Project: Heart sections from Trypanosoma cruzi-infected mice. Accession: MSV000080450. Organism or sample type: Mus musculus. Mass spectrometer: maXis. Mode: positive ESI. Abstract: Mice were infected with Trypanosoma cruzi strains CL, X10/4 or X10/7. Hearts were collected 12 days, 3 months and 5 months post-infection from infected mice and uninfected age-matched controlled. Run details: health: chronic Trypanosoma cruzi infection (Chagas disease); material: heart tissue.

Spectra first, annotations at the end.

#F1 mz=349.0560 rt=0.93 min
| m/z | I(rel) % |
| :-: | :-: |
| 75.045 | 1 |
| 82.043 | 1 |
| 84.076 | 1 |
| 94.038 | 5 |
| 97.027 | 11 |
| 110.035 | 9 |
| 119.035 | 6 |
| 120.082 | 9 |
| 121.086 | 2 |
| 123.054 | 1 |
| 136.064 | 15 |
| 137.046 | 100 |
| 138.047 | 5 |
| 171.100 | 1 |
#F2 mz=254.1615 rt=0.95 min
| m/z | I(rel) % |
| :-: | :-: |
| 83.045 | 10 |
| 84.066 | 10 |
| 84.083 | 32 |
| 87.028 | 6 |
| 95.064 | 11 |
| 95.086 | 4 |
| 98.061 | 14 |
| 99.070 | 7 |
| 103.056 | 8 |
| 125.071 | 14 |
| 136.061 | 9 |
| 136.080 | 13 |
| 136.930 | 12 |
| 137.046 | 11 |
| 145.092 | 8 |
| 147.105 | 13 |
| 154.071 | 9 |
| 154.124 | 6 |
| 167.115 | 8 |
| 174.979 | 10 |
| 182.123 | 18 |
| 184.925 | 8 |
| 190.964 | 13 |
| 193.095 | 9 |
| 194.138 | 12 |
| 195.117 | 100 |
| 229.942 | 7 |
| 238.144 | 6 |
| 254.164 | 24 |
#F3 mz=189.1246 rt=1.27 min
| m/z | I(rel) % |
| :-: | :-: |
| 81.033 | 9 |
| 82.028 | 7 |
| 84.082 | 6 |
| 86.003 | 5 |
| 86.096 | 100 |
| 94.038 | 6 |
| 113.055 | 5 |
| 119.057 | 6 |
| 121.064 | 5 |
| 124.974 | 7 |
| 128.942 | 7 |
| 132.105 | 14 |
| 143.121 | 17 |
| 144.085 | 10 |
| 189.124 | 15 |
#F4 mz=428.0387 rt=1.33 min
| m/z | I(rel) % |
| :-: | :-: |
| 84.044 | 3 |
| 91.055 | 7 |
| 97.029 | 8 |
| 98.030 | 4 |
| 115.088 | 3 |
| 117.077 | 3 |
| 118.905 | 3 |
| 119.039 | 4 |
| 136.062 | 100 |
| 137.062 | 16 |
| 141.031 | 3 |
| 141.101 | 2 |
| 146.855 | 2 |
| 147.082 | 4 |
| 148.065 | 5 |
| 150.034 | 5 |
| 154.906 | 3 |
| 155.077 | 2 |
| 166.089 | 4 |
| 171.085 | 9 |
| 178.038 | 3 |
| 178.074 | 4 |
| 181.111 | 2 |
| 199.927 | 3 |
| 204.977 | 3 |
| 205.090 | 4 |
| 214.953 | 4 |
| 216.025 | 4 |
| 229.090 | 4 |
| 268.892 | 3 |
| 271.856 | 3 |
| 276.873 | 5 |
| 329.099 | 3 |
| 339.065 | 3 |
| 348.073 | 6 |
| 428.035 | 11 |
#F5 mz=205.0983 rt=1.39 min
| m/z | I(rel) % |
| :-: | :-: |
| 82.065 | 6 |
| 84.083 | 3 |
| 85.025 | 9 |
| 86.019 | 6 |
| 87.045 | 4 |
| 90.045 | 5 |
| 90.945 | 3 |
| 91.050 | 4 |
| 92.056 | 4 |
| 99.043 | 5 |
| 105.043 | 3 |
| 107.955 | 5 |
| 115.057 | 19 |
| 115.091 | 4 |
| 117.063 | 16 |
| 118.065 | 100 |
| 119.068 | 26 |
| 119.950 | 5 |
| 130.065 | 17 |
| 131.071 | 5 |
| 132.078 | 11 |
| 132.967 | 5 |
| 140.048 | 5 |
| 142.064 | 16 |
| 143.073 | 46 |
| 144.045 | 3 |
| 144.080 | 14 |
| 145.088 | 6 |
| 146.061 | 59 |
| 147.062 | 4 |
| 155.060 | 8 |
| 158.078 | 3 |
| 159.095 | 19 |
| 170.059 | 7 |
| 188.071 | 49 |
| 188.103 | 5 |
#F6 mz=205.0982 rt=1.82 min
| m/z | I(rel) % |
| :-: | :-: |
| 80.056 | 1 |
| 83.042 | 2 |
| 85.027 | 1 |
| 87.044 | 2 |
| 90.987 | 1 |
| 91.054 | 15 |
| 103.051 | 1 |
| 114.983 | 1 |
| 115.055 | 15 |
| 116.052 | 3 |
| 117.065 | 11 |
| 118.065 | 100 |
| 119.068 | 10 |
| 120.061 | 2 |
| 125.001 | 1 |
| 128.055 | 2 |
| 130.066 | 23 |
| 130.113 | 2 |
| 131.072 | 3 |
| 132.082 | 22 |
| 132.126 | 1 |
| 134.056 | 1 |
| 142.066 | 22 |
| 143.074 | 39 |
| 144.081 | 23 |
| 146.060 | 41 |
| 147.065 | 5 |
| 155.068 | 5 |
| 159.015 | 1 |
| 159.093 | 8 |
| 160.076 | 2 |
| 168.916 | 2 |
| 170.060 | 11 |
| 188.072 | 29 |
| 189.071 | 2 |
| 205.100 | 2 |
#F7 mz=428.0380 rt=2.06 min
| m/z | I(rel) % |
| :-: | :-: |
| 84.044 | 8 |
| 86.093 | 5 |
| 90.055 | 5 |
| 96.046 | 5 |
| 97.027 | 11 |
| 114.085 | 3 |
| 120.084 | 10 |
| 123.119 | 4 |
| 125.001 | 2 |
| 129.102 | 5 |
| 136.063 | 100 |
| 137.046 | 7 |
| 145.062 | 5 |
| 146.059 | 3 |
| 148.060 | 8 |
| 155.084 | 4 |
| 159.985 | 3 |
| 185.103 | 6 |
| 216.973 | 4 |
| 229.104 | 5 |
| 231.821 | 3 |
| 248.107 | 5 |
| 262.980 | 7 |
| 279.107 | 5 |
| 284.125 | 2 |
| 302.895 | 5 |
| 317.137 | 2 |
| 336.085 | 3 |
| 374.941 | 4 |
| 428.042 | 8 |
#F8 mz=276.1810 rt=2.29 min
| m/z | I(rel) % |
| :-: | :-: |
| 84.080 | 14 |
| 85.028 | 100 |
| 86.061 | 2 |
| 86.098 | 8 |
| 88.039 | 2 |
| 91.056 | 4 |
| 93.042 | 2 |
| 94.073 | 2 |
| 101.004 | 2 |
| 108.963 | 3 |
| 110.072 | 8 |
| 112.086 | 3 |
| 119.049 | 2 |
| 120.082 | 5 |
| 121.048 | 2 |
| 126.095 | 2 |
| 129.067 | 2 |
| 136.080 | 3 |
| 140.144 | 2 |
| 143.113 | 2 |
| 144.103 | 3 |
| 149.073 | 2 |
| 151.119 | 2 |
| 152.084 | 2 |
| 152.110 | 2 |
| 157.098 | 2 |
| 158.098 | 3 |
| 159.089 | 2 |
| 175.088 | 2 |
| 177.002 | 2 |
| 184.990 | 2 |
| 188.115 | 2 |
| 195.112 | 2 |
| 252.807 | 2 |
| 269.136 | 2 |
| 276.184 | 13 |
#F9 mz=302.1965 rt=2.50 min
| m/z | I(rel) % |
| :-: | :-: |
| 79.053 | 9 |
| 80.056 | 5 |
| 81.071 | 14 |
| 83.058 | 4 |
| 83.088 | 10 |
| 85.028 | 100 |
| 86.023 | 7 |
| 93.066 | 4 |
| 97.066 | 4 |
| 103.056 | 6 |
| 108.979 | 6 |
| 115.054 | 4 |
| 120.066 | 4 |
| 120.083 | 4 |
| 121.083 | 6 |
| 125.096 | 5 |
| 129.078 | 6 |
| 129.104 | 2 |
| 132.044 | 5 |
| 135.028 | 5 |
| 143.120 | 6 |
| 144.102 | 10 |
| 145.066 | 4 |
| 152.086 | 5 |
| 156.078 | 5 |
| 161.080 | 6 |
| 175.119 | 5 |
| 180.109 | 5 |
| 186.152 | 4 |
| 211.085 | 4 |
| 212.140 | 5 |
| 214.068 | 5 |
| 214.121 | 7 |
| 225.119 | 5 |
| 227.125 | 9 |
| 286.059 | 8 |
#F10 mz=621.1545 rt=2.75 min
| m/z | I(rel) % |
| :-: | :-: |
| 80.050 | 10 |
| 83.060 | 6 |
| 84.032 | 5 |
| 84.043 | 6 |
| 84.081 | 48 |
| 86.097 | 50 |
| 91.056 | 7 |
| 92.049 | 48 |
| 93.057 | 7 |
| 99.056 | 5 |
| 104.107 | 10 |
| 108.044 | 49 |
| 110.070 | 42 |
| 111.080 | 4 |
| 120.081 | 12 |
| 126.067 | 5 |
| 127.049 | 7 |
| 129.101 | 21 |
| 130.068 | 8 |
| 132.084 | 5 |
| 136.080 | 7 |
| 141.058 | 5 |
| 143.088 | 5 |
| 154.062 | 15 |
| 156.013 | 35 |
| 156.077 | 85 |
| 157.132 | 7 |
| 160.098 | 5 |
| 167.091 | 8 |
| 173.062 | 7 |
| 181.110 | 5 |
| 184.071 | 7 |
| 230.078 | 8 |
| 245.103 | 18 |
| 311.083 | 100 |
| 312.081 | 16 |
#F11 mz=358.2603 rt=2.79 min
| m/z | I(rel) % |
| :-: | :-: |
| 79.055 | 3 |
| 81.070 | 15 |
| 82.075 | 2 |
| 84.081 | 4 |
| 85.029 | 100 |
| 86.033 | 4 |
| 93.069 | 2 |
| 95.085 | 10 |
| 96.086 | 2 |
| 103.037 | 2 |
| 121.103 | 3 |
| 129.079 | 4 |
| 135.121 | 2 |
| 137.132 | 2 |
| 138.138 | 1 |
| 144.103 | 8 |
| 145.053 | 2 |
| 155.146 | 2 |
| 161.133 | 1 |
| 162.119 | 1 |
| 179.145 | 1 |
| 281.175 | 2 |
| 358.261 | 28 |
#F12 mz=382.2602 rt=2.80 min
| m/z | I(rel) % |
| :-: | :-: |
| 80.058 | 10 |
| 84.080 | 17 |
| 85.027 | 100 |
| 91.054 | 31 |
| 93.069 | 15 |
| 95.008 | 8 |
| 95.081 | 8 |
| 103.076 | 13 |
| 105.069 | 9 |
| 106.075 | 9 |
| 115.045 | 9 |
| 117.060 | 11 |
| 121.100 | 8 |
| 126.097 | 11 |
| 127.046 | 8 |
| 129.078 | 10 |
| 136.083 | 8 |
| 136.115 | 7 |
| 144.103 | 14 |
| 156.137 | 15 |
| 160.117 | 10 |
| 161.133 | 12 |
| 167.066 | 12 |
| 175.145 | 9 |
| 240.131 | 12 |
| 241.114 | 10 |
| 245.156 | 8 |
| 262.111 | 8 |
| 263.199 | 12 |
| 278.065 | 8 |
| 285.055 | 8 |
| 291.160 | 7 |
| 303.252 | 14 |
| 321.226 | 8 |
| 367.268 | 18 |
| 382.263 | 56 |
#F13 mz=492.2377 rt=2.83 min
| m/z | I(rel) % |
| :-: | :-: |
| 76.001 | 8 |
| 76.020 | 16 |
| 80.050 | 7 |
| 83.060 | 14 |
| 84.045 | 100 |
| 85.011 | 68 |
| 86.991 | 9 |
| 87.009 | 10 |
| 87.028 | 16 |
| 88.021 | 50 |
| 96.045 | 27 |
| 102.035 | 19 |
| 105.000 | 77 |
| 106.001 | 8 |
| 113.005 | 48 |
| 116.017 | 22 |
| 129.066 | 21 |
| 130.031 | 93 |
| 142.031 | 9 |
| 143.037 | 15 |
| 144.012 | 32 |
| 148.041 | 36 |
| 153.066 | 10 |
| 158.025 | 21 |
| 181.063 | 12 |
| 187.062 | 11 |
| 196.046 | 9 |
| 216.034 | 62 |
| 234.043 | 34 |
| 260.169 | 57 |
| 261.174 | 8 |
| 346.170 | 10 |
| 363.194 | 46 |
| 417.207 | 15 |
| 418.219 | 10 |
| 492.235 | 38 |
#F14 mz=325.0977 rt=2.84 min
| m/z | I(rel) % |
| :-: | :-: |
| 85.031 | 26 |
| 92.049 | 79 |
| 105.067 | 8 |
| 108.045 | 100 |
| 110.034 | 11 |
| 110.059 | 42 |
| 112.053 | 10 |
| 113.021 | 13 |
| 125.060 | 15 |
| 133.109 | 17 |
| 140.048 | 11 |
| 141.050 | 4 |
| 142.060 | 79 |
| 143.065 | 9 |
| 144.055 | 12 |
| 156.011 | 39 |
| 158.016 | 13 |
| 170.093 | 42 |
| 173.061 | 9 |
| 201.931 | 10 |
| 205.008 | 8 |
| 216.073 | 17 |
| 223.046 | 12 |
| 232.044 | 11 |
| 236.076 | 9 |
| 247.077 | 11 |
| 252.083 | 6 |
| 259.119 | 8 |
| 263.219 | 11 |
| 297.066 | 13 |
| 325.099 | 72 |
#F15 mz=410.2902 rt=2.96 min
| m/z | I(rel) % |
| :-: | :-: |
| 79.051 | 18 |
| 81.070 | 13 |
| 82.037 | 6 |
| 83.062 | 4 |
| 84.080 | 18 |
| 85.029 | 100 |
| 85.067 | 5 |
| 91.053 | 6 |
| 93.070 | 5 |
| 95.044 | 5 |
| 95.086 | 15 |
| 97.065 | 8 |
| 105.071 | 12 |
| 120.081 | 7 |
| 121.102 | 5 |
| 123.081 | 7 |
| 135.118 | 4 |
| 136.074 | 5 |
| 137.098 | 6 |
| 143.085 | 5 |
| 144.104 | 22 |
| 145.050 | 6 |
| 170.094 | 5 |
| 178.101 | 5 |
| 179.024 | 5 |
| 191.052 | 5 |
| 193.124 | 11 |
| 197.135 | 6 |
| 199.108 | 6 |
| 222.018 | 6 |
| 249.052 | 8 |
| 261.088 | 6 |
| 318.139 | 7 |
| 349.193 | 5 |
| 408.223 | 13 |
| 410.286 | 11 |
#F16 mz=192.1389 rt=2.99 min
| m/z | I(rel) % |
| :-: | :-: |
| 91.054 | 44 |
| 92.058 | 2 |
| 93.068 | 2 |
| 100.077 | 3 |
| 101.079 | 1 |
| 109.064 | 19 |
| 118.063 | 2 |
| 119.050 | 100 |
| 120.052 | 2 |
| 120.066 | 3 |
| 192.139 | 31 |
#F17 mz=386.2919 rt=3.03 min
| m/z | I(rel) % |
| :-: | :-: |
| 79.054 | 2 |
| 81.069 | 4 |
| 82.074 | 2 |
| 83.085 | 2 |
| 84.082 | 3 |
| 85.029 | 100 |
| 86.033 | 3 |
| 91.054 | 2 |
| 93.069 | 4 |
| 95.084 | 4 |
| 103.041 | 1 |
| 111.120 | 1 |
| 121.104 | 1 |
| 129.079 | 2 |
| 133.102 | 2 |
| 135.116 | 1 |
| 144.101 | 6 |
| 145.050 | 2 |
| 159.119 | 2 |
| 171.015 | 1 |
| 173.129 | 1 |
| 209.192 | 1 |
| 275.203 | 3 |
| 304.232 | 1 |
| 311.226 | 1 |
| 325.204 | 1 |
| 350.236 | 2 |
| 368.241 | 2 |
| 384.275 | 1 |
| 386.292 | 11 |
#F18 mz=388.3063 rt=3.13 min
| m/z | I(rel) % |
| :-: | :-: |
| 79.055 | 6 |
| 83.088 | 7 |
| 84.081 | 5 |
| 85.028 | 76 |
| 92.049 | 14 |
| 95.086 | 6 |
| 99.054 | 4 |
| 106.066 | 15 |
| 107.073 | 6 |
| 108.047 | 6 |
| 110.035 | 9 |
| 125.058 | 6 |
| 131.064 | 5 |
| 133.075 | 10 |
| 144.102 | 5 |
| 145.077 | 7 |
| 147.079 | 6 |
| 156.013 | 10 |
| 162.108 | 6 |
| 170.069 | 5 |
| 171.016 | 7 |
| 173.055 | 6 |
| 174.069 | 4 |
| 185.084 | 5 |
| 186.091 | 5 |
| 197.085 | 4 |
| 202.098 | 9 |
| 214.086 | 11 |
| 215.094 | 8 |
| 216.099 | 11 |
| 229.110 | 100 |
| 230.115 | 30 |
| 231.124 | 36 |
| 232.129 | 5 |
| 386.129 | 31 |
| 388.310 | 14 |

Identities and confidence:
F1 (349.0560): Neutral formula C10H13N4O8P ([M+H]+); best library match Inosine-5'-monophosphate, SMILES O=c1[nH]cnc2c1ncn2C1OC(COP(=O)(O)O)C(O)C1O.
Annotated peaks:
- 110.035 C4H4N3O+
F2 (254.1615): No annotation.
F3 (189.1246): C8H17N2O3+; most likely C8H16N2O3 as [M+H]+. No structure assigned.
Annotated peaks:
- 81.033 C5H5O+
- 82.028 C4H4NO+
- 84.082 C5H10N+
- 86.096 C5H12N+
- 189.124 precursor
Ranked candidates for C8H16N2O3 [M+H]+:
- 0.15 Gly-Ile, CCC(C)C(NC(=O)CN)C(=O)O
- 0.12 Gly-Leu, CC(C)CC(NC(=O)CN)C(=O)O
- 0.73 not listed
F4 (428.0387): Adenosine 5'-diphosphate, Nc1ncnc2c1ncn2C1OC(COP(=O)(O)OP(=O)(O)O)C(O)C1O or a close isomer (C10H15N5O10P2, [M+H]+).
Annotated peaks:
- 91.055 C7H7+
- 97.029 C5H5O2+
- 348.073 C10H15N5O7P+ loss of HPO3
- 428.035 precursor
Ranked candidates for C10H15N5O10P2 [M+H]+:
- 0.45 Adenosine 5'-diphosphate, Nc1ncnc2c1ncn2C1OC(COP(=O)(O)OP(=O)(O)O)C(O)C1O
- 0.14 Adenosine 3',5'-diphosphate, Nc1ncnc2c1ncn2C1OC(COP(=O)(O)O)C(OP(=O)(O)O)C1O
- 0.03 adenosine-2'-5'-diphosphate, Nc1ncnc2c1ncn2C1OC(COP(=O)(O)O)C(O)C1OP(=O)(O)O
- 0.03 Nc1ncnc2c1ncn2C1(P(=O)(O)OP(=O)(O)O)OC(CO)C(O)C1O
- 0.03 N=c1ncn(P(=O)(O)O)c2c1ncn2C1OC(COP(=O)(O)O)C(O)C1O
- 0.32 not listed
F5 (205.0983): C11H13N2O2+; most likely C11H12N2O2 as [M+H]+. No structure assigned.
Annotated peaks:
- 82.065 C5H8N+
- 91.050 C2H7N2O2+
- 99.043 C5H7O2+
- 118.065 C8H8N+ loss of C3H5NO2
- 130.065 C9H8N+ loss of C2H5NO2
- 140.048 C10H6N+ loss of CH7NO2
- 142.064 C10H8N+ loss of CH5NO2
- 144.080 C10H10N+ loss of CH3NO2
- 146.061 C9H8NO+ loss of C2H5NO
- 155.060 C10H7N2+ loss of CH6O2
- 170.059 C11H8NO+ loss of H2O + NH3
- 188.071 C11H10NO2+ loss of NH3
F6 (205.0982): The ion is C11H13N2O2+.
Annotated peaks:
- 91.054 C7H7+
- 115.055 C9H7+ loss of C2H6N2O2
- 117.065 C4H9N2O2+ loss of C7H4
- 118.065 C8H8N+ loss of C3H5NO2
- 130.066 C9H8N+ loss of C2H5NO2
- 132.082 C9H10N+ loss of C2H3NO2
- 142.066 C10H8N+ loss of CH5NO2
- 144.081 C10H10N+ loss of CH3NO2
- 146.060 C9H8NO+ loss of C2H5NO
- 159.093 C10H11N2+ loss of CH2O2
- 170.060 C11H8NO+ loss of H2O + NH3
- 188.072 C11H10NO2+ loss of NH3
Ranked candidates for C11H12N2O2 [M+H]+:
- 0.23 Tryptophan, NC(Cc1c[nH]c2ccccc12)C(=O)O
- 0.77 not listed
F7 (428.0380): Adenosine 3',5'-diphosphate, Nc1ncnc2c1ncn2C1OC(COP(=O)(O)O)C(OP(=O)(O)O)C1O or a close isomer (C10H15N5O10P2, [M+H]+).
Annotated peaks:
- 84.044 C4H6NO+
- 90.055 C3H8NO2+
- 96.046 C5H6NO+
- 129.102 C6H13N2O+
- 145.062 C5H9N2O3+
- 185.103 C7H13N4O2+
- 428.042 precursor
Ranked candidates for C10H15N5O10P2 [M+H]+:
- 0.48 Adenosine 3',5'-diphosphate, Nc1ncnc2c1ncn2C1OC(COP(=O)(O)O)C(OP(=O)(O)O)C1O
- 0.11 Adenosine 5'-diphosphate, Nc1ncnc2c1ncn2C1OC(COP(=O)(O)OP(=O)(O)O)C(O)C1O
- 0.05 adenosine-2'-5'-diphosphate, Nc1ncnc2c1ncn2C1OC(COP(=O)(O)O)C(O)C1OP(=O)(O)O
- 0.05 Nc1ncnc2c1ncn2C1OC(COP(=O)(O)O)C(O)(P(=O)(O)O)C1O
- 0.31 not listed
F8 (276.1810): [M+H]+ of CAR 6:0;O, C13H25NO5 (rule-based lipid annotation).
Annotated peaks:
- 84.080 C5H10N+
- 85.028 C4H5O2+
- 86.098 C5H12N+
- 120.082 C8H10N+
- 276.184 precursor
F9 (302.1965): Lipid: CAR 8:1;O (C15H27NO5, [M+H]+).
Annotated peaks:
- 79.053 C6H7+
- 81.071 C6H9+
- 85.028 C4H5O2+
- 86.023 C3H4NO2+
- 97.066 C6H9O+
- 115.054 C9H7+
- 125.096 C8H13O+
- 132.044 C8H6NO+
- 135.028 C4H7O5+
- 144.102 C7H14NO2+
- 161.080 C7H13O4+
- 214.121 C14H16NO+ loss of CH12O4
F10 (621.1545): The ion is C24H29N8O8S2+.
Annotated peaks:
- 80.050 C5H6N+
- 83.060 C4H7N2+
- 84.043 C4H6NO+
- 84.081 C5H10N+
- 86.097 C5H12N+
- 91.056 C7H7+
- 92.049 C6H6N+
- 99.056 C4H7N2O+
- 104.107 C5H14NO+
- 108.044 C6H6NO+
- 110.070 C5H8N3+
- 111.080 C7H11O+
- 120.081 C8H10N+
- 126.067 C5H8N3O+
- 130.068 C6H12NS+
- 132.084 C6H14NS+
- 136.080 C5H14NOS+
- 143.088 C8H15S+
- 154.062 C6H8N3O2+
- 156.013 C2H6NO7+
- 156.077 C6H10N3O2+
- 160.098 C7H14NO3+
- 184.071 C7H10N3O3+
F11 (358.2603): Fragments are those of a acylcarnitine. Mass fits CAR 12:1;O, C19H35NO5, as [M+H]+.
Annotated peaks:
- 81.070 C6H9+
- 85.029 C4H5O2+
- 95.085 C7H11+
- 144.103 C7H14NO2+
- 358.261 precursor
F12 (382.2602): [M+H]+ of CAR 14:3;O, C21H35NO5 (rule-based lipid annotation).
Annotated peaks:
- 84.080 C5H10N+
- 85.027 C4H5O2+
- 91.054 C7H7+
- 93.069 C7H9+
- 103.076 C5H11O2+
- 105.069 C8H9+
- 121.100 C9H13+
- 144.103 C7H14NO2+
- 156.137 C9H18NO+
- 161.133 C12H17+
- 263.199 C17H27O2+
- 382.263 precursor
F13 (492.2377): C21H38N3O8S+; most likely C21H37N3O8S as [M+H]+. No structure assigned. Likely class: Carboxylic acids and derivatives.
Annotated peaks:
- 76.001 CH2NO3+
- 76.020 C2H6NS+
- 80.050 C5H6N+
- 83.060 C4H7N2+
- 84.045 C4H6NO+
- 85.011 C4H5S+
- 86.991 C3H3OS+
- 87.009 C3H3O3+
- 88.021 C3H6NS+
- 96.045 C5H6NO+
- 102.035 C7H4N+
- 105.000 C3H5O2S+
- 113.005 C5H5OS+
- 116.017 C4H6NOS+
- 129.066 C5H9N2O2+
- 130.031 C5H8NOS+
- 142.031 C6H8NOS+
- 144.012 C5H6NO2S+
- 148.041 C5H10NO2S+
- 153.066 C7H9N2O2+
- 187.062 C8H11O5+
- 196.046 C5H10NO7+
- 216.034 C8H10NO4S+
- 234.043 C8H12NO5S+
- 260.169 C13H26NO2S+
- 346.170 C16H28NO5S+
- 363.194 C16H31N2O5S+
- 417.207 C19H33N2O6S+ loss of C2H5NO2
- 492.235 precursor
Ranked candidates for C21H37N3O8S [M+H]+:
- 0.14 CCCCCCCCOC(=O)CCSCC(NC(=O)CCC(N)C(=O)O)C(=O)NCC(=O)O (in silico)
- 0.03 CCCCC(CC)COC(=O)CCSCC(NC(=O)CCC(N)C(=O)O)C(=O)NCC(=O)O (in silico)
- 0.83 not listed
F14 (325.0977): C13H17N4O4S+; most likely C13H16N4O4S as [M+H]+. No structure assigned.
Annotated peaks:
- 92.049 C6H6N+
- 105.067 C3H9N2O2+
- 108.045 C6H6NO+
- 110.034 C4H4N3O+
- 110.059 C6H8NO+
- 125.060 C7H9O2+
- 144.055 C8H6N3+
- 156.011 C6H6NO2S+
- 170.093 C7H12N3O2+
- 173.061 C11H9O2+
- 205.008 C9H5N2O2S+
- 223.046 C8H7N4O4+
- 232.044 C12H10NO2S+ loss of CH7N3O2
- 236.076 C12H14NO2S+ loss of CH3N3O2
- 259.119 C13H15N4O2+ loss of H2O2S
- 297.066 C11H13N4O4S+ loss of C2H4
- 325.099 precursor
Ranked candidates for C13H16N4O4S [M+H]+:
- 0.15 CCOc1cc(NS(=O)(=O)c2ccc(N)cc2)nc(OC)n1 (in silico)
- 0.05 CCOc1nc(NS(=O)(=O)c2ccc(N)cc2)cc(OC)n1 (in silico)
- 0.80 not listed
F15 (410.2902): [M+H]+ of CAR 16:3;O, C23H39NO5 (rule-based lipid annotation).
Annotated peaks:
- 81.070 C6H9+
- 84.080 C5H10N+
- 85.029 C4H5O2+
- 91.053 C7H7+
- 93.070 C7H9+
- 95.086 C7H11+
- 97.065 C6H9O+
- 105.071 C8H9+
- 120.081 C8H10N+
- 121.102 C9H13+
- 123.081 C8H11O+
- 135.118 C10H15+
- 137.098 C9H13O+
- 143.085 C11H11+
- 145.050 C6H9O4+
- 193.124 C12H17O2+
- 197.135 C15H17+
- 410.286 precursor
F16 (192.1389): The ion is C12H18NO+.
Annotated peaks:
- 91.054 C7H7+
- 109.064 C7H9O+ loss of C5H9N
- 119.050 C8H7O+ loss of C4H11N
- 192.139 precursor
F17 (386.2919): acylcarnitine; CAR 14:1;O; C21H39NO5; [M+H]+. Only the carbons, unsaturation and extra oxygens of the chain are known.
Annotated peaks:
- 81.069 C6H9+
- 85.029 C4H5O2+
- 95.084 C7H11+
- 144.101 C7H14NO2+
- 386.292 precursor
F18 (388.3063): Lipid: CAR 14:0;O (C21H41NO5, [M+H]+).
Annotated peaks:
- 79.055 C6H7+
- 84.081 C5H10N+
- 85.028 C4H5O2+
- 92.049 C6H6N+
- 95.086 C7H11+
- 106.066 C7H8N+
- 144.102 C7H14NO2+
- 147.079 C10H11O+
- 231.124 C11H19O5+
- 388.310 precursor
